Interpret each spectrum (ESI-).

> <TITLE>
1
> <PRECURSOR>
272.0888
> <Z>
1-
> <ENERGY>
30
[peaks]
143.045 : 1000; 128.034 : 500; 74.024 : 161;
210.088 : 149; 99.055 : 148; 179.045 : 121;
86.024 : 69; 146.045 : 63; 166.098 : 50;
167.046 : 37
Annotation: Composition C10H14N3O6-; not identified further. Likely class: Carboxylic acids and derivatives. (p = 1.00). Retention 10.7 min.

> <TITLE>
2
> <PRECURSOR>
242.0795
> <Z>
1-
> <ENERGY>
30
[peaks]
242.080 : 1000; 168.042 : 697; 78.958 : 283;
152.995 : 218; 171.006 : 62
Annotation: Fragments: 171.006 C3H8O6P-, 168.042 C4H11NO4P-, 152.995 C3H6O5P-, 78.958 O3P-. Composition C7H17NO6P-; not identified further. (p = 1.00). Retention 11.7 min.

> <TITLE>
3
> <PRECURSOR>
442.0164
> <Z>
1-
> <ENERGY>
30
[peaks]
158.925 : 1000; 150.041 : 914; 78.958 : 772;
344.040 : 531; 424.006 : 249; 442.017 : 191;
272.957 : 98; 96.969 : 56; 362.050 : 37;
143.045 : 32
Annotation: C10H15N5O11P2, seen as [M-H]-. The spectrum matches Guanosine diphosphate, Nc1nc(=O)c2ncn(C3OC(COP(=O)(O)OP(=O)(O)O)C(O)C3O)c2[nH]1 (MSI level 2). No standard was run, so an isomer is possible. Compound class: Purine nucleotides. Retention 11.7 min.

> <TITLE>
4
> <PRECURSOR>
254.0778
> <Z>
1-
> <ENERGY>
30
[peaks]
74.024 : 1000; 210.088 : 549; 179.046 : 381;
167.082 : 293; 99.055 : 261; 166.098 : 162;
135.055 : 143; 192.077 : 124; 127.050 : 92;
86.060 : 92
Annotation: Fragments: 210.088 C9H12N3O3-, 179.046 C8H7N2O3-, 167.082 C8H11N2O2-, 74.024 C2H4NO2-. Composition C10H12N3O5-; not identified further. Likely class: Carboxylic acids and derivatives. (p = 0.95). Retention 10.7 min.

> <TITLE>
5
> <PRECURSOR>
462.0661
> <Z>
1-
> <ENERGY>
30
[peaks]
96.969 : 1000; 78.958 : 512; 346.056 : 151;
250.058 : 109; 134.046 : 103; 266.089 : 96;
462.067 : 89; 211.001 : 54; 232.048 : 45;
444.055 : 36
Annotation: Fragment formulas: 250.058 C7H13N3O5P-, 96.969 H2O4P-, 78.958 O3P-. Best structure, with high confidence: N(6)-(1,2-dicarboxyethyl)-AMP, O=C(O)CC(Nc1ncnc2c1ncn2C1OC(COP(=O)(O)O)C(O)C1O)C(=O)O (C14H18N5O11P, [M-H]-). Likely class: Purine nucleotides. (p = 0.93). Retention 11.7 min.
Ranked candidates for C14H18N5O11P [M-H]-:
  N(6)-(1,2-dicarboxyethyl)-AMP, O=C(O)CC(Nc1ncnc2c1ncn2C1OC(COP(=O)(O)O)C(O)C1O)C(=O)O: 0.93
  other: 0.07

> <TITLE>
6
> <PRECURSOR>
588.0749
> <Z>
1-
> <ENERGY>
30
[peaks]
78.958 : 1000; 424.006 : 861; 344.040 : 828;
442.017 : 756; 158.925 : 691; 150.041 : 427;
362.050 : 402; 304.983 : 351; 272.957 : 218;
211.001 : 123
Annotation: C16H25N5O15P2, seen as [M-H]-. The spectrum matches GDP-L-fucose, O=P(O)(OC1OC(C)C(O)C(O)C1O)OP(=O)(O)OCC1OC(n2cnc3c(=O)[nH]c(N)nc32)C(O)C1O (MSI level 2). Isomers are not excluded. Belongs to Nucleosides, nucleotides, and analogues > Purine nucleotides. Retention 11.2 min.

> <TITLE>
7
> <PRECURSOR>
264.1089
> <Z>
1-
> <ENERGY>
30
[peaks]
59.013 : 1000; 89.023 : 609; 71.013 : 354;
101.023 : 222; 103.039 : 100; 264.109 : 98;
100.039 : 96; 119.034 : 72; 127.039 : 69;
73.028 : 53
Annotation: Peaks explained: 101.023 C4H5O3-, 89.023 C3H5O3-, 71.013 C3H3O2-, 59.013 C2H3O2-. Composition C10H18NO7-; not identified further. (p = 0.99). Retention 11.0 min.

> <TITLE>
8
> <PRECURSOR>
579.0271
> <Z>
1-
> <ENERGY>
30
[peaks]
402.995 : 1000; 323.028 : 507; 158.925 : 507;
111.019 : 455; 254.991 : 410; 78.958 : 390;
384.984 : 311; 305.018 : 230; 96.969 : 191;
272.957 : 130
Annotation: [M-H]- of Uridine 5'-diphosphoglucuronic acid (C15H22N2O18P2); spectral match. O=C(O)C1OC(OP(=O)(O)OP(=O)(O)OCC2OC(n3ccc(=O)[nH]c3=O)C(O)C2O)C(O)C(O)C1O No standard was run, so an isomer is possible. Belongs to Pyrimidine nucleotides. Retention 11.2 min.

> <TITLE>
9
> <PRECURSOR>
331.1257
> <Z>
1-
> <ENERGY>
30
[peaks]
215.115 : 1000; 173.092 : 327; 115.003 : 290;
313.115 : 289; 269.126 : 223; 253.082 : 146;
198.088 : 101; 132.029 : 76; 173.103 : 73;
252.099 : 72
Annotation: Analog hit: Argininosuccinic acid | N=C(NCCCC(N)C(=O)O)NC(CC(=O)O)C(=O)O | [M-H]- | delta +42.0106 | +C2H2O. Ion C12H19N4O7-, neutral C12H20N4O7. Treat the relationship as a lead only. Retention 11.0 min.

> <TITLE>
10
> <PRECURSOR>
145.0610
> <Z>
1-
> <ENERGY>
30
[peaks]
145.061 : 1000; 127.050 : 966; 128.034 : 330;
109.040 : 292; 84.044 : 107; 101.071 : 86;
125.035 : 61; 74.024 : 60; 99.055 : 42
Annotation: Level 2: Glutamine | C5H10N2O3 | [M-H]- | NC(=O)CCC(N)C(=O)O Could also be Ala-gly (CC(N)C(=O)NCC(=O)O). Compound class: Organic acids and derivatives / Carboxylic acids and derivatives. Retention 10.7 min.

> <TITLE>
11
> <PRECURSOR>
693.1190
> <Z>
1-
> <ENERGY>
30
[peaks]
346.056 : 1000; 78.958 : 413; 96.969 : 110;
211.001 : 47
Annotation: Composition C20H27N10O14P2-; not identified further. Likely class: Purine nucleotides. (p = 0.98). Retention 11.0 min.

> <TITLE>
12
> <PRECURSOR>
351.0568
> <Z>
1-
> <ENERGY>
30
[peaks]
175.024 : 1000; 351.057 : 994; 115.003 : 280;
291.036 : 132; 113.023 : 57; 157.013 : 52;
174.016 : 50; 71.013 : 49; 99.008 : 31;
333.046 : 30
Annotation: Composition C12H15O12-; not identified further. Likely class: Dihydrofurans. (p = 1.00). Retention 10.8 min.

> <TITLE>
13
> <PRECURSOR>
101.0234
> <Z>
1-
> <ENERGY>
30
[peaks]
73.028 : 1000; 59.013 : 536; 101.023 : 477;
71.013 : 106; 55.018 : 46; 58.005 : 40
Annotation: Composition C4H5O3-; not identified further. (p = 0.91). Retention 10.9 min.

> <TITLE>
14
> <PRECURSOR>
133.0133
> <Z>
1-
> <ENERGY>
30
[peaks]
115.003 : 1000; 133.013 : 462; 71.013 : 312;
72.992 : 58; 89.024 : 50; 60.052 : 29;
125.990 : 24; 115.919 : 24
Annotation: Fragment formulas: 115.003 C4H3O4-, 71.013 C3H3O2-. Composition C4H5O5-; not identified further. Likely class: Hydroxy acids and derivatives. (p = 1.00). Retention 13.3 min.

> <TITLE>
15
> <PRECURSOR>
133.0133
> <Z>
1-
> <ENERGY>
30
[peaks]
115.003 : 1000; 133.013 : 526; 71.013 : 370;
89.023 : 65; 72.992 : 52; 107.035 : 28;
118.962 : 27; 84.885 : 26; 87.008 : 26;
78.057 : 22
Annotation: Likely formula C4H6O5 ([M-H]-, ion C4H5O5-). (p = 0.99). Retention 14.2 min.
Ranked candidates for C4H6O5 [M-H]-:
  Malic acid, O=C(O)CC(O)C(=O)O: 0.41
  2,3-dihydroxy-4-oxobutanoic acid, O=CC(O)C(O)C(=O)O: 0.03
  other: 0.56

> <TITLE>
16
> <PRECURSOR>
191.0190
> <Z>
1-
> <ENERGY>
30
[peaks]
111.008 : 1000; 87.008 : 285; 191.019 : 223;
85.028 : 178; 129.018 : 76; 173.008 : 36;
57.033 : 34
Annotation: Main product ions: 129.018 C5H5O4-, 111.008 C5H3O3-, 87.008 C3H3O3-, 85.028 C4H5O2-. [M-H]- of Citric acid (C6H8O7); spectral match. O=C(O)CC(O)(CC(=O)O)C(=O)O. (Organic acids and derivatives > Carboxylic acids and derivatives). Retention 11.7 min.

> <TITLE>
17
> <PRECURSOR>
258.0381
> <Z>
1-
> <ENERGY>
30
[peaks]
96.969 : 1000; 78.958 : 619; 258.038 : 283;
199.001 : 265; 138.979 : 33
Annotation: Likely formula C6H14NO8P ([M-H]-, ion C6H13NO8P-). (p = 1.00). Retention 11.8 min.
Ranked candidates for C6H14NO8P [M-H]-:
  Glucosamine 6-phosphate, NC1C(O)OC(COP(=O)(O)O)C(O)C1O: 0.28
  NC(C=O)C(O)C(O)C(O)COP(=O)(O)O: 0.10
  NC1OC(COP(=O)(O)O)C(O)C(O)C1O: 0.05
  other: 0.57

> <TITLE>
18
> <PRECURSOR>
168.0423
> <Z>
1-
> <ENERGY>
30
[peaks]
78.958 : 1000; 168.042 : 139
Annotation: Likely formula C4H12NO4P ([M-H]-, ion C4H11NO4P-). Likely class: Organic phosphoric acids and derivatives. (p = 0.98). Retention 14.3 min.
Ranked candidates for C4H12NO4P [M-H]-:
  Demanyl phosphate, CN(C)CCOP(=O)(O)O: 0.41
  (2-amino-2-methylpropyl) dihydrogen phosphate, CC(C)(N)COP(=O)(O)O: 0.04
  other: 0.55

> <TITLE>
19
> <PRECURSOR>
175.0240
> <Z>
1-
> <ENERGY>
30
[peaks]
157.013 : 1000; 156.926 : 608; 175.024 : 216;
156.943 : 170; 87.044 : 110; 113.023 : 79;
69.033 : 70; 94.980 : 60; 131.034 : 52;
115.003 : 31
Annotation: Fragment formulas: 157.013 C6H5O5-, 87.044 C4H7O2-. Composition C6H7O6-; not identified further. Likely class: Carboxylic acids and derivatives. (p = 1.00). Retention 11.1 min.

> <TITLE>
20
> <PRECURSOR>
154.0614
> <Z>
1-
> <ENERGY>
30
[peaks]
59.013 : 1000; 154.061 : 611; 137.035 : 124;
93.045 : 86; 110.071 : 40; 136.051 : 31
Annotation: Assigned ions: 137.035 C6H5N2O2-, 93.045 C5H5N2-, 59.013 C2H3O2-. Best structure, with high confidence: histidine, NC(Cc1c[nH]cn1)C(=O)O (C6H9N3O2, [M-H]-). Likely class: Carboxylic acids and derivatives. (p = 0.95). Retention 11.9 min.
Ranked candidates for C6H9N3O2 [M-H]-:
  histidine, NC(Cc1c[nH]cn1)C(=O)O: 0.95
  other: 0.05

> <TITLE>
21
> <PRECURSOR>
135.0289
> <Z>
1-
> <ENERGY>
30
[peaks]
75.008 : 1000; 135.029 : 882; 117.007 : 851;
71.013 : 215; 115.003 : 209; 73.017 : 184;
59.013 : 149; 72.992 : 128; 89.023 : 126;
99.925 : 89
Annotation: Fragment formulas: 75.008 C2H3O3-, 72.992 C2HO3-, 71.013 C3H3O2-, 59.013 C2H3O2-. Composition C4H7O5-; not identified further. Likely class: Organooxygen compounds. (p = 1.00). Retention 11.0 min.

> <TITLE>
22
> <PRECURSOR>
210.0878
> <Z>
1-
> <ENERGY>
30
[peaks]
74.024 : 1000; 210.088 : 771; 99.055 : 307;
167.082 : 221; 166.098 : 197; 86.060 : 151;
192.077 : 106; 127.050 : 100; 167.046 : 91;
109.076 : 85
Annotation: Fragment formulas: 167.082 C8H11N2O2-, 166.098 C8H12N3O-, 99.055 C4H7N2O-, 74.024 C2H4NO2-. Composition C9H12N3O3-; not identified further. Likely class: Carboxylic acids and derivatives. (p = 0.99). Retention 10.7 min.

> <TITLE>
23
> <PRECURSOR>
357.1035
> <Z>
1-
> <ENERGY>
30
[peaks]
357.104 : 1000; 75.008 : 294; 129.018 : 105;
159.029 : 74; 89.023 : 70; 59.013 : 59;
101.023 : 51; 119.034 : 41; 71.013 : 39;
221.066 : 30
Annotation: Lactobionic acid, C12H22O12, [M-H]-, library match (level 2). SMILES O=C(O)C(O)C(O)C(OC1OC(CO)C(O)C(O)C1O)C(O)CO No standard was run, so an isomer is possible. Belongs to Lipids and lipid-like molecules / Fatty Acyls. Retention 10.7 min.

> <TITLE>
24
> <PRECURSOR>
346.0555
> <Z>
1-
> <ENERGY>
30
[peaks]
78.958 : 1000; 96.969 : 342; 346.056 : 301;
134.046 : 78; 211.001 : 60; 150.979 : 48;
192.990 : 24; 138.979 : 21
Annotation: Level 2: adenosine 5'-monophosphate | C10H14N5O7P | [M-H]- | c12ncn(C3OC(COP(=O)(O)O)C(O)C3O)c1ncnc2N Could also be 3'-AMP (Nc1ncnc2c1ncn2C1OC(CO)C(OP(=O)(O)O)C1O). Belongs to Nucleosides, nucleotides, and analogues / Purine nucleotides. Retention 11.0 min.

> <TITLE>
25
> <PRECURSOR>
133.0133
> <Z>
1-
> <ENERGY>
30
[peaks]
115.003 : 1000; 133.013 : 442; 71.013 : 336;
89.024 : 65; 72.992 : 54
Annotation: Peaks explained: 115.003 C4H3O4-, 89.024 C3H5O3-, 72.992 C2HO3-, 71.013 C3H3O2-. [M-H]- of Malic acid (C4H6O5); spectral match. O=C(O)CC(O)C(=O)O. (Hydroxy acids and derivatives). Retention 10.8 min.

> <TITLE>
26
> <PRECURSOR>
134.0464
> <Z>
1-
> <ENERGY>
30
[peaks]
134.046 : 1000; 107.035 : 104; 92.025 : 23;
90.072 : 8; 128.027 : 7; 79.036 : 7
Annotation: Assigned ions: 107.035 C4H3N4-, 92.025 C4H2N3-. Composition C5H4N5-; not identified further. (p = 0.92). Retention 20.7 min.

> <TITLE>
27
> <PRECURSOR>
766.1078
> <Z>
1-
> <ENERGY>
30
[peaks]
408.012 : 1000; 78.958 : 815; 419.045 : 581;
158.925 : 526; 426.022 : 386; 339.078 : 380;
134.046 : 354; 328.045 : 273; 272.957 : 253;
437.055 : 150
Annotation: C21H36N7O16P3S, [M-H]-: Coenzyme a or an isomer (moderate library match). n1cnc2c(ncn2C2OC(COP(=O)(O)OP(=O)(O)OCC(C)(C)C(O)C(=O)NCCC(=O)NCCS)C(OP(=O)(O)O)C2O)c1N. (Nucleosides, nucleotides, and analogues / Purine nucleotides). Retention 10.7 min.

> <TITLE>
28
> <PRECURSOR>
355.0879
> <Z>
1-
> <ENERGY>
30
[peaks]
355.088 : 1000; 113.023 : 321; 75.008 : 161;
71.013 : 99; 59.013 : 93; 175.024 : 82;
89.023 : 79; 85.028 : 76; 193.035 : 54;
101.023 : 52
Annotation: Main product ions: 113.023 C5H5O3-, 75.008 C2H3O3-, 71.013 C3H3O2-. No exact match. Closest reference: Lactobionic acid, O=C(O)C(O)C(O)C(OC1OC(CO)C(O)C(O)C1O)C(O)CO ([M-H]- 357.1038), shifted by -2.0157 (-H2). So [M-H]- of C12H20O12. Treat the relationship as a lead only. Retention 10.9 min.

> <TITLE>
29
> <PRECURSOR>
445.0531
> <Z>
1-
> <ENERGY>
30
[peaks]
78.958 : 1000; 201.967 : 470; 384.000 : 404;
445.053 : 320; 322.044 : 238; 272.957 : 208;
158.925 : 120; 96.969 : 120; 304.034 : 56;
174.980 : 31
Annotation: Main product ions: 201.967 C2H6NO6P2-, 78.958 O3P-. Cdp-ethanolamine, C11H20N4O11P2, [M-H]-, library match (level 2). SMILES NCCOP(=O)(O)OP(=O)(O)OCC1OC(n2ccc(N)nc2=O)C(O)C1O. Belongs to Nucleosides, nucleotides, and analogues > Pyrimidine nucleotides. Retention 11.5 min.

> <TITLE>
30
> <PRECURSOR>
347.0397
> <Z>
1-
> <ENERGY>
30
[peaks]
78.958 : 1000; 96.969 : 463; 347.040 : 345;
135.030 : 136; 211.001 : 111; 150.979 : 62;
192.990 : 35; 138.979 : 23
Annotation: Peaks explained: 96.969 H2O4P-, 78.958 O3P-. [M-H]-, C10H13N4O8P, O(CC1OC(n2cnc3c(O)ncnc32)C(O)C1O)P(=O)(O)O, Inosine-5'-monophosphate [level 2] Regioisomers cannot be ruled out by MS2. Class: Purine nucleotides. Retention 11.3 min.

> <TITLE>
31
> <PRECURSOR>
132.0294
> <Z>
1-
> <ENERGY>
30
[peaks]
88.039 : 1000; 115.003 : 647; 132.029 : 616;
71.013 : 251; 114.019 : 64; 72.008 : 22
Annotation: Best structure, with high confidence: Aspartic acid, NC(CC(=O)O)C(=O)O (C4H7NO4, [M-H]-). Likely class: Carboxylic acids and derivatives. (p = 0.97). Retention 10.9 min.
Ranked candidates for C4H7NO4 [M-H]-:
  Aspartic acid, NC(CC(=O)O)C(=O)O: 0.97
  other: 0.03

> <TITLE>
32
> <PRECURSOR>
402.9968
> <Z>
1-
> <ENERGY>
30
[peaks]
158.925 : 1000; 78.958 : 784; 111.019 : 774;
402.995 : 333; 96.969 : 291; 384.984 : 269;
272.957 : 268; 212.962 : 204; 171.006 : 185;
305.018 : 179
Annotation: C9H14N2O12P2, seen as [M-H]-. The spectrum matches Uridine 5'-diphosphate, O=c1ccn(C2OC(COP(=O)(O)OP(=O)(O)O)C(O)C2O)c(=O)[nH]1 (MSI level 2). Class: Pyrimidine nucleotides. Retention 11.3 min.

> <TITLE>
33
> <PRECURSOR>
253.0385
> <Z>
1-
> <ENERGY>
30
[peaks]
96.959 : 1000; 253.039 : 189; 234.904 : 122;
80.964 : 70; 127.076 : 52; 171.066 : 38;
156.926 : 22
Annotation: Likely formula C8H14O7S ([M-H]-, ion C8H13O7S-). (p = 0.99). Retention 11.1 min.

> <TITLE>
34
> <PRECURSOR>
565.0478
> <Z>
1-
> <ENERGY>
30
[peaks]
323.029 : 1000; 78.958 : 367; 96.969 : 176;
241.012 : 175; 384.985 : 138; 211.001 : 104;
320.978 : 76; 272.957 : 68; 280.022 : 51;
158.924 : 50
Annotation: C15H24N2O17P2, seen as [M-H]-. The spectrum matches Uridine diphosphate glucose, O=c1ccn(C2OC(COP(=O)(O)OP(=O)(O)OC3OC(CO)C(O)C(O)C3O)C(O)C2O)c(=O)[nH]1 (MSI level 2). A positional isomer or stereoisomer could give the same spectrum. (Pyrimidine nucleotides). Retention 10.9 min.

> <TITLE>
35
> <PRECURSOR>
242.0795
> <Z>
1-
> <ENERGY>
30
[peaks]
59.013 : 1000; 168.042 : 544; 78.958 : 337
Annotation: Composition C7H17NO6P-; not identified further. (p = 0.95). Retention 14.2 min.

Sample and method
Source: Mus musculus
MS platform: Thermo Q Exactive HF-X Orbitrap
Preparation in this study: Liver cryo-homogenized, 30 mg extracted with acetonitrile/methanol/water (4/4/2), dried; HILIC (ZIC-HILIC) LC-MS on Q Exactive HF-X, positive and negative modes.
Material: Liver
Genotype: wild type
Extract: acetonitrile/methanol/water 4/4/2
Treatment: fed (control)
Method: HILIC negative mode
Title: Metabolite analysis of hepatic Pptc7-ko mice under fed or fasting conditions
